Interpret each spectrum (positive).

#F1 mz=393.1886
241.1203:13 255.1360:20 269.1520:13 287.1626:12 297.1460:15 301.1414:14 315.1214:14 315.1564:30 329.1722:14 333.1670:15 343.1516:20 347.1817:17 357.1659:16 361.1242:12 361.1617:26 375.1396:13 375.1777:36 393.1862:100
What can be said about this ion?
C21H29O7+; most likely C21H28O7 as [M+H]+. No structure assigned. tR 414 s.
Peak formulas, by exact mass: 241.1203 C16H17O2+ (C5H12O5 lost); 255.1360 C17H19O2+ (C4H10O5 lost); 269.1520 C18H21O2+ (C3H8O5 lost); 287.1626 C18H23O3+ (C3H6O4 lost); 297.1460 C19H21O3+ (C2H8O4 lost); 301.1414 C18H21O4+ (C3H8O3 lost); 315.1564 C19H23O4+ (C2H6O3 lost); 329.1722 C20H25O4+ (CH2O2 + H2O lost); 333.1670 C19H25O5+ (C2H4O2 lost); 343.1516 C20H23O5+ (CH6O2 lost); 347.1817 C20H27O5+ (CH2O2 lost); 357.1659 C21H25O5+ (2 H2O lost); 361.1617 C20H25O6+ (CH4O lost); 375.1777 C21H27O6+ (H2O lost); 393.1862 precursor

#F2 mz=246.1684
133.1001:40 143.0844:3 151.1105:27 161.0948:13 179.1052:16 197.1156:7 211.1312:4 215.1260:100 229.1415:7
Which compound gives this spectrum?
The ion is C12H24NO4+. tR 415 s.
Peak formulas, by exact mass: 133.1001 C10H13+ (C2H11NO4 lost); 151.1105 C10H15O+ (C2H9NO3 lost); 161.0948 C11H13O+ (CH11NO3 lost); 179.1052 C11H15O2+ (CH9NO2 lost); 197.1156 C11H17O3+ (CH7NO lost); 211.1312 C12H19O3+ (H2O + NH3 lost); 215.1260 C11H19O4+ (CH5N lost); 229.1415 C12H21O4+ (NH3 lost)

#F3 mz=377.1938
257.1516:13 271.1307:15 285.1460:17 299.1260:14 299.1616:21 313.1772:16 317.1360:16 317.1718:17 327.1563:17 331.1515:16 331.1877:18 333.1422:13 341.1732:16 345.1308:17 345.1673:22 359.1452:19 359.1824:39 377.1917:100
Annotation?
C21H29O6+; most likely C21H28O6 as [M+H]+. No structure assigned. tR 416 s.
Peak formulas, by exact mass: 257.1516 C17H21O2+ (C4H8O4 lost); 271.1307 C17H19O3+ (C4H10O3 lost); 285.1460 C18H21O3+ (C3H8O3 lost); 299.1260 C18H19O4+ (C3H10O2 lost); 299.1616 C19H23O3+ (C2H6O3 lost); 313.1772 C20H25O3+ (CH2O2 + H2O lost); 317.1360 C18H21O5+ (C3H8O lost); 317.1718 C19H25O4+ (C2H4O2 lost); 327.1563 C20H23O4+ (CH6O2 lost); 331.1515 C19H23O5+ (C2H6O lost); 331.1877 C20H27O4+ (CH2O2 lost); 345.1673 C20H25O5+ (CH4O lost); 359.1824 C21H27O5+ (H2O lost); 377.1917 precursor

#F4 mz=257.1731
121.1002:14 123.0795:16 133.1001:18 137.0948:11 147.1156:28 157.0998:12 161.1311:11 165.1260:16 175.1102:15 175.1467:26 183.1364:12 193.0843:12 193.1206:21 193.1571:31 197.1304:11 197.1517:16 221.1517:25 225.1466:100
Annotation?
The ion is C14H25O4+. tR 417 s.
Peak formulas, by exact mass: 121.1002 C9H13+ (C5H12O4 lost); 123.0795 C8H11O+ (C6H14O3 lost); 133.1001 C10H13+ (C4H12O4 lost); 137.0948 C9H13O+ (C5H12O3 lost); 147.1156 C11H15+ (C3H10O4 lost); 157.0998 C12H13+ (C2H12O4 lost); 161.1311 C12H17+ (C2H8O4 lost); 165.1260 C11H17O+ (C3H8O3 lost); 175.1102 C12H15O+ (C2H10O3 lost); 175.1467 C13H19+ (CH6O4 lost); 183.1364 C11H19O2+ (C3H6O2 lost); 193.1206 C12H17O2+ (C2H8O2 lost); 193.1571 C13H21O+ (CH2O2 + H2O lost); 197.1517 C12H21O2+ (C2H4O2 lost); 221.1517 C14H21O2+ (2 H2O lost); 225.1466 C13H21O3+ (CH4O lost)

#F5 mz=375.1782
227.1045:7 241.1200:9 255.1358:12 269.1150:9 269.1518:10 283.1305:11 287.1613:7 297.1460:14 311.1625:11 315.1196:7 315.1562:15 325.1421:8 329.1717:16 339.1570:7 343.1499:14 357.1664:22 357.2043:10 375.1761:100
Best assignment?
The ion is C21H27O6+. Co-elutes with F1, which gives this ion as a fragment: possibly formed in the source. tR 418 s.
Peak formulas, by exact mass: 227.1045 C15H15O2+ (C6H12O4 lost); 241.1200 C16H17O2+ (C5H10O4 lost); 255.1358 C17H19O2+ (C4H8O4 lost); 269.1150 C17H17O3+ (C4H10O3 lost); 269.1518 C18H21O2+ (C3H6O4 lost); 283.1305 C18H19O3+ (C3H8O3 lost); 287.1613 C18H23O3+ (C3H4O3 lost); 297.1460 C19H21O3+ (C2H6O3 lost); 311.1625 C20H23O3+ (CH2O2 + H2O lost); 315.1196 C18H19O5+ (C3H8O lost); 315.1562 C19H23O4+ (C2H4O2 lost); 329.1717 C20H25O4+ (CH2O2 lost); 339.1570 C21H23O4+ (2 H2O lost); 357.1664 C21H25O5+ (H2O lost); 375.1761 precursor

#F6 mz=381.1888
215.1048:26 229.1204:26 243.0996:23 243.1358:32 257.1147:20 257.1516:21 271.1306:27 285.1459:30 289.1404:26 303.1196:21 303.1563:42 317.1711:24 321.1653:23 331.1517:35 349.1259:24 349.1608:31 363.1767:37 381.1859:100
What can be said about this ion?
C20H29O7+; most likely C20H28O7 as [M+H]+. No structure assigned. tR 419 s.
Peak formulas, by exact mass: 215.1048 C14H15O2+ (C6H14O5 lost); 229.1204 C15H17O2+ (C5H12O5 lost); 243.1358 C16H19O2+ (C4H10O5 lost); 257.1516 C17H21O2+ (C3H8O5 lost); 271.1306 C17H19O3+ (C3H10O4 lost); 285.1459 C18H21O3+ (C2H8O4 lost); 289.1404 C17H21O4+ (C3H8O3 lost); 303.1196 C17H19O5+ (C3H10O2 lost); 303.1563 C18H23O4+ (C2H6O3 lost); 331.1517 C19H23O5+ (CH6O2 lost); 349.1608 C19H25O6+ (CH4O lost); 363.1767 C20H27O6+ (H2O lost); 381.1859 precursor

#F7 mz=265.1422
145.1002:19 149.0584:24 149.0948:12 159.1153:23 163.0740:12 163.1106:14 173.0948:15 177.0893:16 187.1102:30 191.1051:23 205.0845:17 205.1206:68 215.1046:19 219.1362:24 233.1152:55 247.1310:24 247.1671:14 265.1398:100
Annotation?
The ion is C15H21O4+. tR 420 s.
Peak formulas, by exact mass: 145.1002 C11H13+ (C4H8O4 lost); 149.0584 C9H9O2+ (C6H12O2 lost); 149.0948 C10H13O+ (C5H8O3 lost); 159.1153 C12H15+ (C3H6O4 lost); 163.0740 C10H11O2+ (C5H10O2 lost); 163.1106 C11H15O+ (C4H6O3 lost); 173.0948 C12H13O+ (C3H8O3 lost); 177.0893 C11H13O2+ (C4H8O2 lost); 187.1102 C13H15O+ (C2H6O3 lost); 191.1051 C12H15O2+ (C3H6O2 lost); 205.0845 C12H13O3+ (C3H8O lost); 205.1206 C13H17O2+ (C2H4O2 lost); 215.1046 C14H15O2+ (CH6O2 lost); 219.1362 C14H19O2+ (CH2O2 lost); 233.1152 C14H17O3+ (CH4O lost); 247.1310 C15H19O3+ (H2O lost); 265.1398 precursor

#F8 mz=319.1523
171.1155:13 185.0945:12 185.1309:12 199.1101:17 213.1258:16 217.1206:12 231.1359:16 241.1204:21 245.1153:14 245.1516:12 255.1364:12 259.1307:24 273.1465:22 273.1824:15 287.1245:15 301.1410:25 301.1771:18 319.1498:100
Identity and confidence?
The ion is C18H23O5+. tR 420 s.
Peak formulas, by exact mass: 171.1155 C13H15+ (C5H8O5 lost); 185.0945 C13H13O+ (C5H10O4 lost); 185.1309 C14H17+ (C4H6O5 lost); 199.1101 C14H15O+ (C4H8O4 lost); 213.1258 C15H17O+ (C3H6O4 lost); 217.1206 C14H17O2+ (C4H6O3 lost); 231.1359 C15H19O2+ (C3H4O3 lost); 241.1204 C16H17O2+ (C2H6O3 lost); 245.1153 C15H17O3+ (C3H6O2 lost); 245.1516 C16H21O2+ (C2H2O3 lost); 255.1364 C17H19O2+ (CH2O2 + H2O lost); 259.1307 C16H19O3+ (C2H4O2 lost); 273.1465 C17H21O3+ (CH2O2 lost); 301.1410 C18H21O4+ (H2O lost); 319.1498 precursor

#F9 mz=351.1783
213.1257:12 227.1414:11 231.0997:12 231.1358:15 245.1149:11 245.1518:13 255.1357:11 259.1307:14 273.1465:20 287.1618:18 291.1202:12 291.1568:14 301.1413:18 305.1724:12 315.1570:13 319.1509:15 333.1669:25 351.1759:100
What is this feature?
C19H27O6+; most likely C19H26O6 as [M+H]+. No structure assigned. tR 421 s.
Peak formulas, by exact mass: 213.1257 C15H17O+ (C4H10O5 lost); 227.1414 C16H19O+ (C3H8O5 lost); 231.0997 C14H15O3+ (C5H12O3 lost); 231.1358 C15H19O2+ (C4H8O4 lost); 245.1149 C15H17O3+ (C4H10O3 lost); 245.1518 C16H21O2+ (C3H6O4 lost); 255.1357 C17H19O2+ (C2H8O4 lost); 259.1307 C16H19O3+ (C3H8O3 lost); 273.1465 C17H21O3+ (C2H6O3 lost); 287.1618 C18H23O3+ (CH2O2 + H2O lost); 291.1202 C16H19O5+ (C3H8O lost); 291.1568 C17H23O4+ (C2H4O2 lost); 301.1413 C18H21O4+ (CH6O2 lost); 305.1724 C18H25O4+ (CH2O2 lost); 315.1570 C19H23O4+ (2 H2O lost); 319.1509 C18H23O5+ (CH4O lost); 333.1669 C19H25O5+ (H2O lost); 351.1759 precursor

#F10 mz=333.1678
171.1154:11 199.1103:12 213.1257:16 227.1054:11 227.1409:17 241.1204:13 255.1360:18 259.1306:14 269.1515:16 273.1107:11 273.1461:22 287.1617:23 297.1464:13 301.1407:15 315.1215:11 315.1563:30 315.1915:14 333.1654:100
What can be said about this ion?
The ion is C19H25O5+. Possibly an in-source product of F9. tR 421 s.
Peak formulas, by exact mass: 171.1154 C13H15+ (C6H10O5 lost); 199.1103 C14H15O+ (C5H10O4 lost); 213.1257 C15H17O+ (C4H8O4 lost); 227.1054 C15H15O2+ (C4H10O3 lost); 227.1409 C16H19O+ (C3H6O4 lost); 241.1204 C16H17O2+ (C3H8O3 lost); 255.1360 C17H19O2+ (C2H6O3 lost); 259.1306 C16H19O3+ (C3H6O2 lost); 269.1515 C18H21O2+ (CH2O2 + H2O lost); 273.1107 C16H17O4+ (C3H8O lost); 273.1461 C17H21O3+ (C2H4O2 lost); 287.1617 C18H23O3+ (CH2O2 lost); 297.1464 C19H21O3+ (2 H2O lost); 301.1407 C18H21O4+ (CH4O lost); 315.1563 C19H23O4+ (H2O lost); 333.1654 precursor

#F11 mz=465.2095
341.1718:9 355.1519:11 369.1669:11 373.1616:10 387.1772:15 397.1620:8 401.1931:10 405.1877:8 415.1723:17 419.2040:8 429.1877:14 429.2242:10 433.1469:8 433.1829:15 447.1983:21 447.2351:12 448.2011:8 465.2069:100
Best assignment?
C24H33O9+; most likely C24H32O9 as [M+H]+. No structure assigned. tR 421 s.
Peak formulas, by exact mass: 341.1718 C21H25O4+ (C3H8O5 lost); 355.1519 C21H23O5+ (C3H10O4 lost); 369.1669 C22H25O5+ (C2H8O4 lost); 373.1616 C21H25O6+ (C3H8O3 lost); 387.1772 C22H27O6+ (C2H6O3 lost); 397.1620 C23H25O6+ (CH8O3 lost); 401.1931 C23H29O6+ (CH2O2 + H2O lost); 405.1877 C22H29O7+ (C2H4O2 lost); 415.1723 C23H27O7+ (CH6O2 lost); 419.2040 C23H31O7+ (CH2O2 lost); 429.1877 C24H29O7+ (2 H2O lost); 433.1829 C23H29O8+ (CH4O lost); 447.1983 C24H31O8+ (H2O lost); 465.2069 precursor

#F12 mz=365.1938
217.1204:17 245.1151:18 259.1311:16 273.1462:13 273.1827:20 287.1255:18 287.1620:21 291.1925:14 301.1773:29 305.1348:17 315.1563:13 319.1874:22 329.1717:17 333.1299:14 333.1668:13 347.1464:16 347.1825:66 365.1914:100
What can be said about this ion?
C20H29O6+; most likely C20H28O6 as [M+H]+. No structure assigned. tR 423 s.
Peak formulas, by exact mass: 217.1204 C14H17O2+ (C6H12O4 lost); 245.1151 C15H17O3+ (C5H12O3 lost); 259.1311 C16H19O3+ (C4H10O3 lost); 273.1462 C17H21O3+ (C3H8O3 lost); 273.1827 C18H25O2+ (C2H4O4 lost); 287.1255 C17H19O4+ (C3H10O2 lost); 287.1620 C18H23O3+ (C2H6O3 lost); 291.1925 C18H27O3+ (C2H2O3 lost); 301.1773 C19H25O3+ (CH2O2 + H2O lost); 315.1563 C19H23O4+ (CH6O2 lost); 319.1874 C19H27O4+ (CH2O2 lost); 329.1717 C20H25O4+ (2 H2O lost); 333.1668 C19H25O5+ (CH4O lost); 347.1825 C20H27O5+ (H2O lost); 365.1914 precursor

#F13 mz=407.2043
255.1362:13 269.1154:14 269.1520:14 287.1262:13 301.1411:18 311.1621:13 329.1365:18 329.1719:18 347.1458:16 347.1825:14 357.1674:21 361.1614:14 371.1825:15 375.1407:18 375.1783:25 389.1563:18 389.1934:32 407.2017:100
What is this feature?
C22H31O7+; most likely C22H30O7 as [M+H]+. No structure assigned. tR 425 s.
Peak formulas, by exact mass: 255.1362 C17H19O2+ (C5H12O5 lost); 269.1520 C18H21O2+ (C4H10O5 lost); 287.1262 C17H19O4+ (C5H12O3 lost); 301.1411 C18H21O4+ (C4H10O3 lost); 311.1621 C20H23O3+ (C2H8O4 lost); 329.1365 C19H21O5+ (C3H10O2 lost); 329.1719 C20H25O4+ (C2H6O3 lost); 347.1458 C19H23O6+ (C3H8O lost); 347.1825 C20H27O5+ (C2H4O2 lost); 357.1674 C21H25O5+ (CH6O2 lost); 361.1614 C20H25O6+ (C2H6O lost); 371.1825 C22H27O5+ (2 H2O lost); 375.1783 C21H27O6+ (CH4O lost); 389.1934 C22H29O6+ (H2O lost); 407.2017 precursor

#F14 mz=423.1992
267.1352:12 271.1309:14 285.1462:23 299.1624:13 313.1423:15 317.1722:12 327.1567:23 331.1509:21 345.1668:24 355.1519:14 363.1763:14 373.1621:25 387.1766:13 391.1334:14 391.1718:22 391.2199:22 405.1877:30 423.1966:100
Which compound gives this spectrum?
C22H31O8+; most likely C22H30O8 as [M+H]+. No structure assigned. tR 425 s.
Peak formulas, by exact mass: 271.1309 C17H19O3+ (C5H12O5 lost); 285.1462 C18H21O3+ (C4H10O5 lost); 299.1624 C19H23O3+ (C3H8O5 lost); 317.1722 C19H25O4+ (C3H6O4 lost); 327.1567 C20H23O4+ (C2H8O4 lost); 331.1509 C19H23O5+ (C3H8O3 lost); 345.1668 C20H25O5+ (C2H6O3 lost); 355.1519 C21H23O5+ (CH8O3 lost); 363.1763 C20H27O6+ (C2H4O2 lost); 373.1621 C21H25O6+ (CH6O2 lost); 387.1766 C22H27O6+ (2 H2O lost); 391.1718 C21H27O7+ (CH4O lost); 405.1877 C22H29O7+ (H2O lost); 423.1966 precursor

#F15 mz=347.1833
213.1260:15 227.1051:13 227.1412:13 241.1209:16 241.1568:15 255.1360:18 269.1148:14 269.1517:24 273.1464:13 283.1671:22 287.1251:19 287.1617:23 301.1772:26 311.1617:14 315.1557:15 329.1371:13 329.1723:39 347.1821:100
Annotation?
The ion is C20H27O5+. tR 425 s.
Peak formulas, by exact mass: 213.1260 C15H17O+ (C5H10O4 lost); 227.1051 C15H15O2+ (C5H12O3 lost); 227.1412 C16H19O+ (C4H8O4 lost); 241.1209 C16H17O2+ (C4H10O3 lost); 241.1568 C17H21O+ (C3H6O4 lost); 255.1360 C17H19O2+ (C3H8O3 lost); 269.1148 C17H17O3+ (C3H10O2 lost); 269.1517 C18H21O2+ (C2H6O3 lost); 273.1464 C17H21O3+ (C3H6O2 lost); 283.1671 C19H23O2+ (CH2O2 + H2O lost); 287.1251 C17H19O4+ (C3H8O lost); 287.1617 C18H23O3+ (C2H4O2 lost); 301.1772 C19H25O3+ (CH2O2 lost); 311.1617 C20H23O3+ (2 H2O lost); 315.1557 C19H23O4+ (CH4O lost); 329.1723 C20H25O4+ (H2O lost); 347.1821 precursor

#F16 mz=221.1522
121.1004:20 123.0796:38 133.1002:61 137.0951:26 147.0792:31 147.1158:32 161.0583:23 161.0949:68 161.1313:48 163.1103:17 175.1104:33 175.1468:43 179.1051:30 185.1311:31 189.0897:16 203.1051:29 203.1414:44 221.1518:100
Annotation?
The ion is C14H21O2+. tR 427 s.
Peak formulas, by exact mass: 121.1004 C9H13+ (C5H8O2 lost); 123.0796 C8H11O+ (C6H10O lost); 133.1002 C10H13+ (C4H8O2 lost); 137.0951 C9H13O+ (C5H8O lost); 147.0792 C10H11O+ (C4H10O lost); 147.1158 C11H15+ (C3H6O2 lost); 161.0949 C11H13O+ (C3H8O lost); 161.1313 C12H17+ (C2H4O2 lost); 163.1103 C11H15O+ (C3H6O lost); 175.1104 C12H15O+ (C2H6O lost); 175.1468 C13H19+ (CH2O2 lost); 179.1051 C11H15O2+ (C3H6 lost); 185.1311 C14H17+ (2 H2O lost); 203.1414 C14H19O+ (H2O lost); 221.1518 precursor

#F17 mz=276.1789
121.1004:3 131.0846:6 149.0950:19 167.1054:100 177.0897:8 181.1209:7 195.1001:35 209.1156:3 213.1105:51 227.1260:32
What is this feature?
The ion is C13H26NO5+. tR 429 s.
Peak formulas, by exact mass: 131.0846 C10H11+ (C3H15NO5 lost); 149.0950 C10H13O+ (C3H13NO4 lost); 167.1054 C10H15O2+ (C3H11NO3 lost); 177.0897 C11H13O2+ (C2H13NO3 lost); 181.1209 C11H17O2+ (C2H9NO3 lost); 195.1001 C11H15O3+ (C2H11NO2 lost); 213.1105 C11H17O4+ (C2H9NO lost); 227.1260 C12H19O4+ (CH7NO lost)

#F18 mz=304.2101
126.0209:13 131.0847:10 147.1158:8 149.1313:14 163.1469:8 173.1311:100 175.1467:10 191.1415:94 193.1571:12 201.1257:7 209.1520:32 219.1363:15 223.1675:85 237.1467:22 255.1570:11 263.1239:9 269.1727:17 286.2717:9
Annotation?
C15H30NO5+; most likely C15H26O5 as [M+NH4]+. No structure assigned. tR 429 s.
Peak formulas, by exact mass: 131.0847 C10H11+ (C5H19NO5 lost); 147.1158 C11H15+ (C4H15NO5 lost); 149.1313 C11H17+ (C4H13NO5 lost); 163.1469 C12H19+ (C3H11NO5 lost); 173.1311 C13H17+ (C2H13NO5 lost); 175.1467 C13H19+ (C2H11NO5 lost); 191.1415 C13H19O+ (C2H11NO4 lost); 193.1571 C13H21O+ (C2H9NO4 lost); 201.1257 C14H17O+ (CH13NO4 lost); 209.1520 C13H21O2+ (C2H9NO3 lost); 219.1363 C14H19O2+ (CH11NO3 lost); 223.1675 C14H23O2+ (CH7NO3 lost); 237.1467 C14H21O3+ (CH9NO2 lost); 255.1570 C14H23O4+ (CH7NO lost); 269.1727 C15H25O4+ (H2O + NH3 lost)

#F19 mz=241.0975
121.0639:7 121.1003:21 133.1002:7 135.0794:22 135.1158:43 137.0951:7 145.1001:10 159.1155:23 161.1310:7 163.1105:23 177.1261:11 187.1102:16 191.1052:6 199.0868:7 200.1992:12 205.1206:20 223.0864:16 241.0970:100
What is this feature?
The ion is C13H18ClO2+. tR 430 s.
Peak formulas, by exact mass: 121.0639 C8H9O+ (C5H9ClO lost); 121.1003 C9H13+ (C4H5ClO2 lost); 133.1002 C10H13+ (C3H5ClO2 lost); 135.0794 C9H11O+ (C4H7ClO lost); 135.1158 C10H15+ (C3H3ClO2 lost); 137.0951 C9H13O+ (C4H5ClO lost); 145.1001 C11H13+ (C2H5ClO2 lost); 159.1155 C12H15+ (CH3ClO2 lost); 161.1310 C12H17+ (CHClO2 lost); 163.1105 C11H15O+ (C2H3ClO lost); 177.1261 C12H17O+ (CHClO lost); 187.1102 C13H15O+ (H3ClO lost); 191.1052 C12H15O2+ (CH3Cl lost); 199.0868 C11H16ClO+ (C2H2O lost); 205.1206 C13H17O2+ (HCl lost); 223.0864 C13H16ClO+ (H2O lost); 241.0970 precursor

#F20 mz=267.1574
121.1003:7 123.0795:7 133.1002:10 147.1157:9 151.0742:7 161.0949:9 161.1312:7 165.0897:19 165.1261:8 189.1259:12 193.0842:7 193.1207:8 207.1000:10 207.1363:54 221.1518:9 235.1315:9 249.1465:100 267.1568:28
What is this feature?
The ion is C15H23O4+. tR 430 s.
Peak formulas, by exact mass: 121.1003 C9H13+ (C6H10O4 lost); 123.0795 C8H11O+ (C7H12O3 lost); 133.1002 C10H13+ (C5H10O4 lost); 147.1157 C11H15+ (C4H8O4 lost); 151.0742 C9H11O2+ (C6H12O2 lost); 161.0949 C11H13O+ (C4H10O3 lost); 161.1312 C12H17+ (C3H6O4 lost); 165.0897 C10H13O2+ (C5H10O2 lost); 165.1261 C11H17O+ (C4H6O3 lost); 189.1259 C13H17O+ (C2H6O3 lost); 193.0842 C11H13O3+ (C4H10O lost); 193.1207 C12H17O2+ (C3H6O2 lost); 207.1000 C12H15O3+ (C3H8O lost); 207.1363 C13H19O2+ (C2H4O2 lost); 221.1518 C14H21O2+ (CH2O2 lost); 235.1315 C14H19O3+ (CH4O lost); 249.1465 C15H21O3+ (H2O lost); 267.1568 precursor

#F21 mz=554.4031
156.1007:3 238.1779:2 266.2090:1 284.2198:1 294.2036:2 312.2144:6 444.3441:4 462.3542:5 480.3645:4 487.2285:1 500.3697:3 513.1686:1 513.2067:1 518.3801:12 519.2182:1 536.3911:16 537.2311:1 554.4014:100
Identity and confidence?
The ion is C31H56NO7+. tR 431 s.
Peak formulas, by exact mass: 156.1007 C8H14NO2+; 238.1779 C14H24NO2+; 266.2090 C16H28NO2+; 284.2198 C16H30NO3+; 294.2036 C17H28NO3+; 312.2144 C17H30NO4+; 444.3441 C28H46NO3+ (C3H10O4 lost); 462.3542 C28H48NO4+ (C3H8O3 lost); 480.3645 C28H50NO5+ (C3H6O2 lost); 500.3697 C31H50NO4+ (3 H2O lost); 518.3801 C31H52NO5+ (2 H2O lost); 536.3911 C31H54NO6+ (H2O lost); 554.4014 precursor

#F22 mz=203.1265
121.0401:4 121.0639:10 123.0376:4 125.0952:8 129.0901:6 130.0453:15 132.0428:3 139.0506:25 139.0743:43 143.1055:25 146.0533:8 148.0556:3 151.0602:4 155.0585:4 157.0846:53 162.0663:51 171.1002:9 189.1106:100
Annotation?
C10H19O4+; most likely C10H18O4 as [M+H]+. No structure assigned. tR 431 s.
Peak formulas, by exact mass: 121.0639 C8H9O+ (C2H10O3 lost); 125.0952 C8H13O+ (C2H6O3 lost); 129.0901 C7H13O2+ (C3H6O2 lost); 139.0743 C8H11O2+ (C2H8O2 lost); 143.1055 C8H15O2+ (C2H4O2 lost); 157.0846 C8H13O3+ (C2H6O lost); 171.1002 C9H15O3+ (CH4O lost); 189.1106 C9H17O4+ (CH2 lost)

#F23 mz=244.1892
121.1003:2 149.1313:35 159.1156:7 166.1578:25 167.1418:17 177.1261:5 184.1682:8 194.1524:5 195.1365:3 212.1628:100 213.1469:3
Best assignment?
C13H26NO3+; most likely C13H25NO3 as [M+H]+. No structure assigned. tR 432 s.
Peak formulas, by exact mass: 149.1313 C11H17+ (C2H9NO3 lost); 159.1156 C12H15+ (CH11NO3 lost); 166.1578 C11H20N+ (C2H6O3 lost); 167.1418 C11H19O+ (C2H7NO2 lost); 177.1261 C12H17O+ (CH9NO2 lost); 184.1682 C11H22NO+ (C2H4O2 lost); 194.1524 C12H20NO+ (CH6O2 lost); 212.1628 C12H22NO2+ (CH4O lost)

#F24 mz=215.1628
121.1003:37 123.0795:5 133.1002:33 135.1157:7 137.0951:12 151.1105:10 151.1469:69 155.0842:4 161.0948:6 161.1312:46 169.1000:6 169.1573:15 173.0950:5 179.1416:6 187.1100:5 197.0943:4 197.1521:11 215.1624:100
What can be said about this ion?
C12H23O3+; most likely C12H22O3 as [M+H]+. No structure assigned. tR 433 s.
Peak formulas, by exact mass: 121.1003 C9H13+ (C3H10O3 lost); 133.1002 C10H13+ (C2H10O3 lost); 135.1157 C10H15+ (C2H8O3 lost); 137.0951 C9H13O+ (C3H10O2 lost); 151.1105 C10H15O+ (C2H8O2 lost); 151.1469 C11H19+ (CH2O2 + H2O lost); 161.1312 C12H17+ (3 H2O lost); 169.1573 C11H21O+ (CH2O2 lost); 179.1416 C12H19O+ (2 H2O lost); 197.1521 C12H21O2+ (H2O lost); 215.1624 precursor

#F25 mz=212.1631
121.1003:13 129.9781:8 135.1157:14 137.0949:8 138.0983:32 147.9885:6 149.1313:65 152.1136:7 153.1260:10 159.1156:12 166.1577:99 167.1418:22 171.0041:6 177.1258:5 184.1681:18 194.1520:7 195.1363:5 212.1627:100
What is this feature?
The ion is C12H22NO2+. Co-elutes with F23, which gives this ion as a fragment: possibly formed in the source. tR 434 s.
Peak formulas, by exact mass: 121.1003 C9H13+ (C3H9NO2 lost); 135.1157 C10H15+ (C2H7NO2 lost); 137.0949 C9H13O+ (C3H9NO lost); 149.1313 C11H17+ (CH5NO2 lost); 153.1260 C10H17O+ (C2H5NO lost); 159.1156 C12H15+ (2 H2O + NH3 lost); 166.1577 C11H20N+ (CH2O2 lost); 167.1418 C11H19O+ (CH3NO lost); 177.1258 C12H17O+ (H2O + NH3 lost); 184.1681 C11H22NO+ (CO lost); 194.1520 C12H20NO+ (H2O lost); 195.1363 C12H19O2+ (NH3 lost); 212.1627 precursor

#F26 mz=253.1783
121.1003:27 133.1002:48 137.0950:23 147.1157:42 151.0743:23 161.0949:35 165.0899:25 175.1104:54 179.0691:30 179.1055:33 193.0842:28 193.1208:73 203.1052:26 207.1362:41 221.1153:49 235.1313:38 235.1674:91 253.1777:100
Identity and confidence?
The ion is C15H25O3+. tR 435 s.
Peak formulas, by exact mass: 121.1003 C9H13+ (C6H12O3 lost); 133.1002 C10H13+ (C5H12O3 lost); 137.0950 C9H13O+ (C6H12O2 lost); 147.1157 C11H15+ (C4H10O3 lost); 151.0743 C9H11O2+ (C6H14O lost); 165.0899 C10H13O2+ (C5H12O lost); 175.1104 C12H15O+ (C3H10O2 lost); 179.1055 C11H15O2+ (C4H10O lost); 193.1208 C12H17O2+ (C3H8O lost); 207.1362 C13H19O2+ (C2H6O lost); 235.1674 C15H23O2+ (H2O lost); 253.1777 precursor

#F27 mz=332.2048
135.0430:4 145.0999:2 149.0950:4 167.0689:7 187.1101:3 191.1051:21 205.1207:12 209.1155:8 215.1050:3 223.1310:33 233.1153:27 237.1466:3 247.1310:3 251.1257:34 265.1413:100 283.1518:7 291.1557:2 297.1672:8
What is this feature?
C16H30NO6+; most likely C16H26O6 as [M+NH4]+. No structure assigned. tR 439 s.
Peak formulas, by exact mass: 135.0430 C8H7O2+ (C8H23NO4 lost); 149.0950 C10H13O+ (C6H17NO5 lost); 167.0689 C9H11O3+ (C7H19NO3 lost); 205.1207 C13H17O2+ (C3H13NO4 lost); 223.1310 C13H19O3+ (C3H11NO3 lost); 233.1153 C14H17O3+ (C2H13NO3 lost); 251.1257 C14H19O4+ (C2H11NO2 lost); 265.1413 C15H21O4+ (CH9NO2 lost); 283.1518 C15H23O5+ (CH7NO lost); 297.1672 C16H25O5+ (H2O + NH3 lost)

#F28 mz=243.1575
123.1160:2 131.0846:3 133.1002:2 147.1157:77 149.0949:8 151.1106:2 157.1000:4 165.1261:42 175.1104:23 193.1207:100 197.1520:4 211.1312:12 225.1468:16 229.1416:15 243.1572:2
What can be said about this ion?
C13H23O4+; most likely C13H22O4 as [M+H]+. No structure assigned. tR 440 s.
Peak formulas, by exact mass: 147.1157 C11H15+ (C2H8O4 lost); 149.0949 C10H13O+ (C3H10O3 lost); 165.1261 C11H17O+ (C2H6O3 lost); 175.1104 C12H15O+ (CH8O3 lost); 193.1207 C12H17O2+ (CH6O2 lost); 211.1312 C12H19O3+ (CH4O lost); 225.1468 C13H21O3+ (H2O lost); 229.1416 C12H21O4+ (CH2 lost); 243.1572 precursor

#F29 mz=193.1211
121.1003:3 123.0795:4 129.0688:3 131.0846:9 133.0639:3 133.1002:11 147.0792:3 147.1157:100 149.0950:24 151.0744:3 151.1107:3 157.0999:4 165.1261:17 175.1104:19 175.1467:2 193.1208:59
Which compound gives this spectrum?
The ion is C12H17O2+. tR 440 s.
Peak formulas, by exact mass: 123.0795 C8H11O+ (C4H6O lost); 131.0846 C10H11+ (C2H6O2 lost); 133.1002 C10H13+ (C2H4O2 lost); 147.1157 C11H15+ (CH2O2 lost); 149.0950 C10H13O+ (C2H4O lost); 157.0999 C12H13+ (2 H2O lost); 165.1261 C11H17O+ (CO lost); 175.1104 C12H15O+ (H2O lost); 193.1208 precursor

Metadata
Listed for the study as a whole: Synechococcus, environmental samples
Instrument: Orbitrap Fusion
Study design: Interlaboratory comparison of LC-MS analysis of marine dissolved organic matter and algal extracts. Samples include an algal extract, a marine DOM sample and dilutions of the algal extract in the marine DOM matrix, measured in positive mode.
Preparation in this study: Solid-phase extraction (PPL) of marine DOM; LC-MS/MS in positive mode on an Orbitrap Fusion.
Material: marine DOM (PPL extract)
Method: positive mode MS2, Orbitrap Fusion
Study: DOM Interlab-LCMS 2021 - lab20
Keywords: DOM, Inter-Lab study
